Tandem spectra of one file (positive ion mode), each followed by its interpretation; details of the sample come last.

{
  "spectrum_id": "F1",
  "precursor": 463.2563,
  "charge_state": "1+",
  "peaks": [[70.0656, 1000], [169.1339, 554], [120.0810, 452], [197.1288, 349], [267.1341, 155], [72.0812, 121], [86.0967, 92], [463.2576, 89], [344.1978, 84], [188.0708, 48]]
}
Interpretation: C23H35N4O6+; most likely C23H34N4O6 as [M+H]+. No structure assigned. Confidence 0.99. Retention 473 s.
Peaks: 70.0656 C4H8N+; 72.0812 C4H10N+; 86.0967 C5H12N+; 120.0810 C8H10N+; 169.1339 C9H17N2O+; 188.0708 C11H10NO2+; 197.1288 C10H17N2O2+; 267.1341 C13H19N2O4+; 344.1978 C19H26N3O3+; 463.2576 precursor
Ranked candidates for C23H34N4O6 [M+H]+: CC(C)C(NC(=O)C1CCCN1)C(=O)NC(Cc1ccccc1)C(=O)NC(C(=O)O)C(C)O (in silico), p=16%; none of these, p=84%

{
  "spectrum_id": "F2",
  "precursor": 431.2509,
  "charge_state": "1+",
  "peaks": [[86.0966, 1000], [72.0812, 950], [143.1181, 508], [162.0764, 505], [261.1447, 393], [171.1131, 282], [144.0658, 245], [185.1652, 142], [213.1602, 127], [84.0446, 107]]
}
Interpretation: C19H35N4O7+; most likely C19H34N4O7 as [M+H]+. No structure assigned. Confidence 0.99. Retention 472 s.
Peaks: 72.0812 C4H10N+; 84.0446 C4H6NO+; 86.0966 C5H12N+; 143.1181 C7H15N2O+; 144.0658 C6H10NO3+; 162.0764 C6H12NO4+; 171.1131 C8H15N2O2+; 185.1652 C10H21N2O+; 213.1602 C11H21N2O2+; 261.1447 C11H21N2O5+

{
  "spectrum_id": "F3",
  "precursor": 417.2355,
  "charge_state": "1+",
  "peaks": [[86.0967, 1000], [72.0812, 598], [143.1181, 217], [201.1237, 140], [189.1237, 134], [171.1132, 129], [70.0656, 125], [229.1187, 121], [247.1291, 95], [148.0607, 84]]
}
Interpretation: C18H33N4O7+; most likely C18H32N4O7 as [M+H]+. No structure assigned. Confidence 0.96. Retention 473 s.
Peaks: 70.0656 C4H8N+; 72.0812 C4H10N+; 86.0967 C5H12N+; 143.1181 C7H15N2O+; 148.0607 C5H10NO4+; 171.1132 C8H15N2O2+; 189.1237 C8H17N2O3+; 201.1237 C9H17N2O3+; 229.1187 C10H17N2O4+; 247.1291 C10H19N2O5+
Ranked candidates for C18H32N4O7 [M+H]+: CC(C)CC(NC(=O)CN)C(=O)NC(C(=O)NC(CCC(=O)O)C(=O)O)C(C)C (in silico), p=10%; CCC(C)C(NC(=O)CN)C(=O)NC(C(=O)NC(CCC(=O)O)C(=O)O)C(C)C (in silico), p=3%; none of these, p=87%

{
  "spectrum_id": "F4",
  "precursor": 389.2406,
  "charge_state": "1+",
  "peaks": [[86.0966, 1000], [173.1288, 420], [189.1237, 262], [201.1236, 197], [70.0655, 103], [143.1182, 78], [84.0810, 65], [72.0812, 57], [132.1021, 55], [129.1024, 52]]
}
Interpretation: C17H33N4O6+; most likely C17H32N4O6 as [M+H]+. No structure assigned. Confidence 0.90. Retention 473 s.
Peaks: 70.0655 C4H8N+; 72.0812 C4H10N+; 84.0810 C5H10N+; 86.0966 C5H12N+; 129.1024 C6H13N2O+; 132.1021 C6H14NO2+; 143.1182 C7H15N2O+; 173.1288 C8H17N2O2+; 189.1237 C8H17N2O3+; 201.1236 C9H17N2O3+

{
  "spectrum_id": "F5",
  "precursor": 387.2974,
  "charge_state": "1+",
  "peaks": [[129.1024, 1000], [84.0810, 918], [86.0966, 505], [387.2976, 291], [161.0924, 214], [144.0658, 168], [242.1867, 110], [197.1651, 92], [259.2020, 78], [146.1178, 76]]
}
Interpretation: C19H39N4O4+; most likely C19H38N4O4 as [M+H]+. No structure assigned. Likely class: Polypeptides. Confidence 0.99. Retention 471 s.
Peaks: 84.0810 C5H10N+; 86.0966 C5H12N+; 129.1024 C6H13N2O+; 144.0658 C6H10NO3+; 146.1178 C7H16NO2+; 161.0924 C6H13N2O3+; 197.1651 C11H21N2O+; 242.1867 C12H24N3O2+; 259.2020 C13H27N2O3+; 387.2976 precursor

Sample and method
Organism: Solanum lycopersicum
Instrument: Q Exactive
Material: Seed
Extract: methanol-water (1:1)
Method: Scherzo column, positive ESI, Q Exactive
Study: Tomato Endophyte Positive Mode
